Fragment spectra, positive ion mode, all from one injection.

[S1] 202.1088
strong (>30%): 161.082 [C8H9N4+ (C2H3N lost)] 202.109 [precursor]
medium (5-30%): 79.030 [C4H3N2+] 93.045 [C5H5N2+] 120.056 [C6H6N3+ (C4H6N2 lost)] 121.064 134.071 [C7H8N3+ (C3H4N2 lost)] 162.090 175.098 [C9H11N4+ (HCN lost)] 179.093
ID: The ion is C10H12N5+. tR 692 s.

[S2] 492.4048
strong (>30%): 167.070 [C9H11O3+] 429.337 [C28H45O3+ (C2H9NO lost)]
medium (5-30%): 83.086 [C6H11+] 95.086 [C7H11+] 97.102 [C7H13+] 151.076 [C9H11O2+] 165.092 [C10H13O2+] 193.085 [C11H13O3+] 207.102 [C12H15O3+] 447.347 [C28H47O4+ (C2H7N lost)]
ID: Ion formula probably C30H54NO4+. tR 640 s.

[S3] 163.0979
strong (>30%): 122.072 [C6H8N3+ (C2H3N lost)] 136.087 [C7H10N3+ (HCN lost)] 163.098 [precursor]
medium (5-30%): 81.045 [C4H5N2+ (C4H6N2 lost)] 82.053 95.061 [C5H7N2+ (C3H4N2 lost)] 97.077 [C5H9N2+ (C3H2N2 lost)] 121.076 [C7H9N2+ (CH2N2 lost)] 123.079 [C6H9N3+•] 140.082
ID: The ion is C8H11N4+. tR 648 s.

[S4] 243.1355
strong (>30%): 161.082 [C8H9N4+ (C4H6N2 lost)] 202.109 [C10H12N5+ (C2H3N lost)] 220.120 243.136 [precursor]
medium (5-30%): 175.098 [C9H11N4+ (C3H4N2 lost)] 179.093 201.113 [C11H13N4+ (CH2N2 lost)] 203.117
weak (<5%): 134.071 [C7H8N3+] 226.109 [C12H12N5+ (NH3 lost)]
ID: The ion is C12H15N6+. Another ion of the same compound would help confirm this. tR 662 s.

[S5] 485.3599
strong (>30%): 485.361 [precursor]
medium (5-30%): 203.068 [C10H12NaO3+] 467.350 [C29H48NaO3+ (H2O lost)]
weak (<5%): 305.282 [C19H38NaO+] 470.337 [C28H47NaO4+•]
ID: C29H50NaO4+; most likely C29H50O4 as [M+Na]+. No structure assigned. tR 652 s.
Ranked candidates for C29H50O4 [M+Na]+: CC1=C(CCC(C)(O)CCCC(C)CCCC(C)CCCC(C)C)C(=O)C2(C)OC2(C)C1=O (12%); CC1=C(C)C(=O)C2(CCC(C)(O)CCCC(C)CCCC(C)CCCC(C)C)OC2(C)C1=O (8%); CC1=C(C)C(=O)C(CCC(C)(O)CCCC(C)CCCC(C)CCCC(C)CO)=C(C)C1=O (7%); CC1=C(C)C2(O)OC(C)(CCCC(C)CCCC(C)CCCC(C)CO)CCC2=C(C)C1=O (in silico) (3%); other (70%)

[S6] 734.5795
strong (>30%): 264.269 [C18H34N+] 282.279 [C18H36NO+] 554.515 [C34H68NO4+]
medium (5-30%): 158.965 226.952 252.269 [C17H34N+] 265.252 [C18H33O+] 300.290 [C18H38NO2+] 536.503 [C34H66NO3+] 572.526 [C34H70NO5+]
ID: C40H80NO10+; most likely C40H79NO10 as [M+H]+. No structure assigned. Class: Sphingolipids. tR 685 s.

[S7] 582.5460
strong (>30%): 264.269 [C18H34N+]
medium (5-30%): 252.269 [C17H34N+] 282.279 [C18H36NO+] 564.536 [C36H70NO3+ (H2O lost)]
weak (<5%): 81.071 82.066 95.087 516.512 528.513 546.527
ID: Lipid Cer 36:1;O3 (C36H71NO4, [M+H]+); chains and positions are not fixed. tR 695 s.

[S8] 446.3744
strong (>30%): 164.083 [C10H12O2+•] 165.091 [C10H13O2+] 428.365 [C27H46N3O+ (H2O lost)] 446.376 [precursor]
medium (5-30%): 166.095 205.123 [C13H17O2+]
weak (<5%): 83.086 136.088 177.091 189.091
ID: Level 4: C27H48N3O2+. tR 655 s.

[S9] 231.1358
strong (>30%): 148.087 [C8H10N3+ (C3H5N3 lost)] 149.082 [C7H9N4+ (C4H6N2 lost)] 190.109 [C9H12N5+ (C2H3N lost)] 231.137 [precursor]
medium (5-30%): 122.072 [C6H8N3+] 151.098 [C7H11N4+ (C4H4N2 lost)] 163.098 [C8H11N4+ (C3H4N2 lost)] 189.114 [C10H13N4+ (CH2N2 lost)] 191.117 [C9H13N5+•] 214.109 [C11H12N5+ (NH3 lost)]
ID: The ion is C11H15N6+. Another ion of the same compound would help confirm this. tR 667 s.

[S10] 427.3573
strong (>30%): 165.091 [C10H13O2+]
medium (5-30%): 81.071 [C6H9+] 83.086 [C6H11+] 149.096 [C10H13O+] 163.112 [C11H15O+] 177.091 [C11H13O2+] 191.107 [C12H15O2+] 203.107 [C13H15O2+] 205.123 [C13H17O2+] 427.357 [precursor]
ID: The ion is C29H47O2+. tR 656 s.

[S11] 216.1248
strong (>30%): 134.072 [C7H8N3+ (C4H6N2 lost)] 175.098 [C9H11N4+ (C2H3N lost)] 216.125 [precursor]
medium (5-30%): 107.061 [C6H7N2+] 122.072 [C6H8N3+ (C5H6N2 lost)] 136.087 [C7H10N3+ (C4H4N2 lost)] 148.087 [C8H10N3+ (C3H4N2 lost)] 176.106 [C9H12N4+•] 189.113 [C10H13N4+ (HCN lost)] 199.098 [C11H11N4+ (NH3 lost)]
ID: The ion is C11H14N5+. tR 660 s.

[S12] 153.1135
strong (>30%): 110.072 [C5H8N3+ (C2H5N lost)] 111.080 112.087 [C5H10N3+ (C2H3N lost)] 136.087 [C7H10N3+ (NH3 lost)] 153.113 [precursor]
medium (5-30%): 85.077 [C4H9N2+ (C3H4N2 lost)] 95.061 [C5H7N2+ (C2H6N2 lost)] 109.077 [C6H9N2+ (CH4N2 lost)] 111.092 [C6H11N2+ (CH2N2 lost)] 126.103 [C6H12N3+ (HCN lost)]
ID: The ion is C7H13N4+. tR 649 s.

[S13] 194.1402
strong (>30%): 110.072 [C5H8N3+ (C4H8N2 lost)] 111.092 [C6H11N2+ (C3H5N3 lost)] 112.087 [C5H10N3+ (C4H6N2 lost)] 136.087 [C7H10N3+ (C2H6N2 lost)] 151.098 [C7H11N4+ (C2H5N lost)] 153.114 [C7H13N4+ (C2H3N lost)] 177.114 194.140 [precursor]
medium (5-30%): 83.061 [C4H7N2+] 152.118 [C8H14N3+ (CH2N2 lost)]
ID: The ion is C9H16N5+. tR 658 s.

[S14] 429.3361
strong (>30%): 167.070 [C9H11O3+]
medium (5-30%): 81.071 [C6H9+] 83.086 [C6H11+] 95.086 [C7H11+] 97.102 [C7H13+] 151.076 [C9H11O2+] 165.091 [C10H13O2+] 193.086 [C11H13O3+] 207.102 [C12H15O3+] 429.336 [precursor]
ID: The ion is C28H45O3+. Class: Prenol lipids. tR 638 s.

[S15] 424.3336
strong (>30%): 164.084 [C10H12O2+•] 165.091 [C10H13O2+] 203.107 [C13H15O2+] 424.332 [precursor]
medium (5-30%): 81.071 [C6H9+] 95.086 [C7H11+] 109.102 [C8H13+] 166.096 205.123 [C13H17O2+] 220.146
ID: Level 4: C29H44O2+. tR 668 s.

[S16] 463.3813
strong (>30%): 165.091 [C10H13O2+]
medium (5-30%): 81.071 [C6H9+] 83.086 [C6H11+] 95.086 [C7H11+] 177.055 [C10H9O3+] 177.091 [C11H13O2+] 191.107 [C12H15O2+] 205.123 [C13H17O2+] 427.358 [C29H47O2+ (2 H2O lost)] 445.370 [C29H49O3+ (H2O lost)]
ID: C29H51O4+; most likely C29H50O4 as [M+H]+. No structure assigned. Class: Prenol lipids. tR 638 s.
Ranked candidates for C29H50O4 [M+H]+: Cc1c(C)c2c(c(C)c1O)CCC(C)(CCCC(C)CCCC(C)(O)CCCC(C)(C)O)O2 (24%); Cc1c(C)c2c(c(C)c1O)CCC(C)(CCCC(C)CC(O)CC(C)CCCC(C)(C)O)O2 (9%); other (67%)

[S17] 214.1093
strong (>30%): 132.056 [C7H6N3+ (C4H6N2 lost)] 173.082 [C9H9N4+ (C2H3N lost)] 214.109 [precursor]
medium (5-30%): 91.030 [C5H3N2+] 122.072 [C6H8N3+ (C5H4N2 lost)] 134.071 [C7H8N3+ (C4H4N2 lost)] 146.071 [C8H8N3+ (C3H4N2 lost)] 172.087 [C10H10N3+ (CH2N2 lost)] 174.090 [C9H10N4+•] 187.098 [C10H11N4+ (HCN lost)]
ID: The ion is C11H12N5+. tR 654 s.

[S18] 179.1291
strong (>30%): 137.082 [C6H9N4+ (C3H6 lost)] 179.129 [precursor]
medium (5-30%): 81.045 [C4H5N2+ (C5H10N2 lost)] 95.061 [C5H7N2+ (C4H8N2 lost)] 97.077 [C5H9N2+ (C4H6N2 lost)] 110.072 [C5H8N3+ (C4H7N lost)] 121.076 [C7H9N2+ (C2H6N2 lost)] 136.087 [C7H10N3+ (C2H5N lost)] 138.103 [C7H12N3+ (C2H3N lost)] 162.103 [C9H12N3+ (NH3 lost)]
ID: The ion is C9H15N4+. tR 696 s.

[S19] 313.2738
strong (>30%): 81.071 [C6H9+] 83.086 [C6H11+] 95.086 [C7H11+] 97.102 [C7H13+] 109.102 [C8H13+] 123.117 [C9H15+] 141.128 [C9H17O+] 245.227 [C18H29+ (CH8O3 lost)] 263.237 [C18H31O+ (CH6O2 lost)] 299.258 [C18H35O3+ (CH2 lost)]
ID: The ion is C19H37O3+. Class: Fatty Acyls. tR 634 s.

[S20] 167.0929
strong (>30%): 125.082 [C5H9N4+ (C2H2O lost)]
medium (5-30%): 109.076 [C6H9N2+ (CH2N2O lost)] 150.103 167.093 [precursor]
weak (<5%): 85.077 110.084 111.092 124.087 126.103
ID: C7H11N4O+; most likely C7H10N4O as [M+H]+. No structure assigned. Class: Organonitrogen compounds. tR 676 s.
Ranked candidates for C7H10N4O [M+H]+: CC(=O)Nc1nc(C)nc(C)n1 (in silico) (6%); CC(=O)Nc1nnc(C)c(C)n1 (in silico) (5%); N-[6-(methylamino)pyrimidin-4-yl]acetamide, CNc1cc(NC(C)=O)ncn1 (4%); other (85%)

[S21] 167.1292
strong (>30%): 125.082 [C5H9N4+ (C3H6 lost)]
medium (5-30%): 109.077 [C6H9N2+ (C2H6N2 lost)] 150.103 [C8H12N3+ (NH3 lost)] 167.129 [precursor]
weak (<5%): 85.077 110.084 111.092 112.087 124.087 [C6H10N3+ (C2H5N lost)] 126.103 [C6H12N3+ (C2H3N lost)]
ID: C8H15N4+; most likely C8H14N4 as [M+H]+. No structure assigned. tR 666 s.

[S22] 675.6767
strong (>30%): 338.342 [C22H44NO+]
medium (5-30%): 81.071 [C6H9+] 83.086 [C6H11+] 95.086 [C7H11+] 97.102 [C7H13+] 109.102 [C8H13+] 111.117 [C8H15+] 135.117 [C10H15+] 303.305 [C22H39+] 321.316 [C22H41O+]
ID: The ion is C44H87N2O2+. tR 670 s.

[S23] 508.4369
strong (>30%): 165.091 [C10H13O2+] 427.358 [C29H47O2+ (C2H11NO2 lost)]
medium (5-30%): 83.086 [C6H11+] 149.096 [C10H13O+] 177.091 [C11H13O2+] 191.107 [C12H15O2+] 205.123 [C13H17O2+]
weak (<5%): 97.102 [C7H13+] 163.112 [C11H15O+] 203.107 [C13H15O2+]
ID: The ion is C31H58NO4+. Class: Prenol lipids. tR 635 s.

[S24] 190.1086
strong (>30%): 149.082 [C7H9N4+ (C2H3N lost)] 190.109 [precursor]
medium (5-30%): 80.050 [C5H6N+] 108.056 [C5H6N3+ (C4H6N2 lost)] 122.072 [C6H8N3+ (C3H4N2 lost)] 124.087 [C6H10N3+ (C3H2N2 lost)] 148.087 [C8H10N3+ (CH2N2 lost)] 150.090 [C7H10N4+•] 163.098 [C8H11N4+ (HCN lost)] 173.082 [C9H9N4+ (NH3 lost)]
ID: The ion is C9H12N5+. tR 669 s.

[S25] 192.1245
strong (>30%): 110.072 [C5H8N3+ (C4H6N2 lost)] 151.098 [C7H11N4+ (C2H3N lost)] 192.125 [precursor]
medium (5-30%): 109.077 [C6H9N2+ (C3H5N3 lost)] 111.080 112.087 [C5H10N3+ (C4H4N2 lost)] 134.072 [C7H8N3+ (C2H6N2 lost)] 149.082 [C7H9N4+ (C2H5N lost)] 150.103 [C8H12N3+ (CH2N2 lost)] 175.098 [C9H11N4+ (NH3 lost)]
ID: The ion is C9H14N5+. tR 643 s.

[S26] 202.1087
strong (>30%): 161.082 [C8H9N4+ (C2H3N lost)] 202.109 [precursor]
medium (5-30%): 79.030 [C4H3N2+] 93.045 [C5H5N2+] 120.056 [C6H6N3+ (C4H6N2 lost)] 121.064 134.071 [C7H8N3+ (C3H4N2 lost)] 162.090 175.098 [C9H11N4+ (HCN lost)] 179.093
ID: The ion is C10H12N5+. tR 653 s.

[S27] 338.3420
strong (>30%): 81.071 [C6H9+] 83.086 [C6H11+] 95.086 [C7H11+] 97.102 [C7H13+] 303.305 [C22H39+ (H2O + NH3 lost)] 321.315 [C22H41O+ (NH3 lost)] 338.342 [precursor]
medium (5-30%): 109.102 [C8H13+] 111.117 [C8H15+] 135.117 [C10H15+]
ID: The ion is C22H44NO+. Class: Fatty Acyls. tR 642 s.

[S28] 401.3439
strong (>30%): 97.065 [C6H9O+] 109.065 [C7H9O+] 383.331 [C27H43O+ (H2O lost)] 401.342 [precursor]
medium (5-30%): 81.071 [C6H9+] 95.086 [C7H11+] 109.102 [C8H13+] 123.081 [C8H11O+] 299.237 [C21H31O+] 365.321 [C27H41+ (2 H2O lost)]
ID: C27H45O2+; most likely C27H44O2 as [M+H]+. No structure assigned. Class: Steroids and steroid derivatives. tR 634 s.
Ranked candidates for C27H44O2 [M+H]+: CC(C)CC(O)CC(C)C1CCC2C3CCC4=CC(=O)CCC4(C)C3CCC12C (23%); 3-oxocholest-4-en-26-ol, CC(CO)CCCC(C)C1CCC2C3CCC4=CC(=O)CCC4(C)C3CCC12C (8%); CC(CCCC(C)(C)O)C1CCC2C3CC=C4CC(=O)CCC4(C)C3CCC12C (3%); other (66%)

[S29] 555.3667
strong (>30%): 197.081 [C10H13O4+]
medium (5-30%): 81.071 [C6H9+] 95.086 [C7H11+] 107.086 [C8H11+] 109.102 [C8H13+] 121.101 [C9H13+] 149.133 [C11H17+] 237.112
weak (<5%): 93.070 [C7H9+] 231.101 [C14H15O3+]
ID: The ion is C34H51O6+. tR 644 s.

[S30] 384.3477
strong (>30%): 321.315 [C22H41O+ (CH5NO2 lost)] 338.342 [C22H44NO+ (CH2O2 lost)]
medium (5-30%): 81.071 [C6H9+] 83.086 [C6H11+] 95.086 [C7H11+] 97.102 [C7H13+] 109.102 [C8H13+] 111.117 [C8H15+] 135.117 [C10H15+] 303.305 [C22H39+ (CH7NO3 lost)]
ID: C23H46NO3+; most likely C23H45NO3 as [M+H]+. No structure assigned. tR 642 s.
Ranked candidates for C23H45NO3 [M+H]+: 23-amino-23-oxotricosanoic acid, NC(=O)CCCCCCCCCCCCCCCCCCCCCC(=O)O (14%); other (86%)

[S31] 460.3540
strong (>30%): 164.083 [C10H12O2+•] 165.091 [C10H13O2+] 460.355 [precursor]
medium (5-30%): 136.088 166.094 205.122 [C13H17O2+] 414.349 [C26H44N3O+ (CH2O2 lost)] 442.344 [C27H44N3O2+ (H2O lost)]
weak (<5%): 149.096 203.107
ID: Best formula C27H45N3O3 as [M+H]+; not identified further. tR 642 s.

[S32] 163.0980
strong (>30%): 122.072 [C6H8N3+ (C2H3N lost)] 136.087 [C7H10N3+ (HCN lost)] 163.098 [precursor]
medium (5-30%): 81.045 [C4H5N2+ (C4H6N2 lost)] 82.053 95.061 [C5H7N2+ (C3H4N2 lost)] 97.077 [C5H9N2+ (C3H2N2 lost)] 123.079 [C6H9N3+•] 140.082
weak (<5%): 121.076 [C7H9N2+ (CH2N2 lost)]
ID: The ion is C8H11N4+. tR 687 s.

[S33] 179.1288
strong (>30%): 137.082 [C6H9N4+ (C3H6 lost)] 179.129 [precursor]
medium (5-30%): 95.061 [C5H7N2+ (C4H8N2 lost)] 97.077 [C5H9N2+ (C4H6N2 lost)] 110.072 [C5H8N3+ (C4H7N lost)] 111.092 [C6H11N2+ (C3H4N2 lost)] 121.076 [C7H9N2+ (C2H6N2 lost)] 136.087 [C7H10N3+ (C2H5N lost)] 138.103 [C7H12N3+ (C2H3N lost)] 162.103 [C9H12N3+ (NH3 lost)]
ID: The ion is C9H15N4+. tR 671 s.

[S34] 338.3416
strong (>30%): 81.071 [C6H9+] 83.086 [C6H11+] 95.086 [C7H11+] 97.102 [C7H13+] 109.102 [C8H13+] 121.102 [C9H13+] 135.117 [C10H15+] 303.305 [C22H39+ (H2O + NH3 lost)] 321.315 [C22H41O+ (NH3 lost)] 338.342 [precursor]
ID: The ion is C22H44NO+. Class: Fatty Acyls. May be an in-source fragment. tR 668 s.

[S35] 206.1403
strong (>30%): 112.087 [C5H10N3+ (C5H6N2 lost)] 148.087 [C8H10N3+ (C2H6N2 lost)] 163.098 [C8H11N4+ (C2H5N lost)] 164.093 [C7H10N5+ (C3H6 lost)] 165.114 [C8H13N4+ (C2H3N lost)] 189.114 [C10H13N4+ (NH3 lost)] 206.140 [precursor]
medium (5-30%): 97.077 [C5H9N2+] 122.072 [C6H8N3+ (C4H8N2 lost)] 124.087 [C6H10N3+ (C4H6N2 lost)]
ID: The ion is C10H16N5+. tR 650 s.

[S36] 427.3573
strong (>30%): 165.091 [C10H13O2+] 166.094
medium (5-30%): 81.071 [C6H9+] 83.086 [C6H11+] 97.102 [C7H13+] 149.096 [C10H13O+] 177.091 [C11H13O2+] 191.107 [C12H15O2+] 205.122 [C13H17O2+] 206.126
ID: The ion is C29H47O2+. tR 633 s.

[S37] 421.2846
strong (>30%): 251.082 [C15H11N2O2+] 350.199 [C22H26N2O2+•] 421.285 [precursor]
medium (5-30%): 308.152 [C19H20N2O2+•] 309.160 [C19H21N2O2+] 321.160 [C20H21N2O2+] 322.163
weak (<5%): 238.073 239.081 292.133
ID: C27H37N2O2+; most likely C27H36N2O2 as [M+H]+. No structure assigned. Class: Anthracenes. tR 676 s.
Ranked candidates for C27H36N2O2 [M+H]+: 1-(2-ethylhexylamino)-4-(pentylamino)anthracene-9,10-dione, CCCCCNc1ccc(NCC(CC)CCCC)c2c1C(=O)c1ccccc1C2=O (10%); CCCCCCCCNc1ccc(NCCCCC)c2c1C(=O)c1ccccc1C2=O (in silico) (9%); CCCCC(CC)CNc1ccc(NCCC(C)C)c2c1C(=O)c1ccccc1C2=O (9%); other (72%)

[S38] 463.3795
strong (>30%): 127.076 [C7H11O2+] 139.076 [C8H11O2+] 417.372 [C28H49O2+ (CH2O2 lost)] 445.368 [C29H49O3+ (H2O lost)] 463.379 [precursor]
medium (5-30%): 85.102 [C6H13+] 95.086 [C7H11+] 177.091 [C11H13O2+] 319.300 [C22H39O+] 347.331 [C24H43O+]
ID: The ion is C29H51O4+. tR 663 s.

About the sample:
Sample origin: Mus musculus
Acquired on: Q Exactive
Health: healthy
Method: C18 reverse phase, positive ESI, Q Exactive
Material: feces
Extract: methanol-water (4:1)
Dataset: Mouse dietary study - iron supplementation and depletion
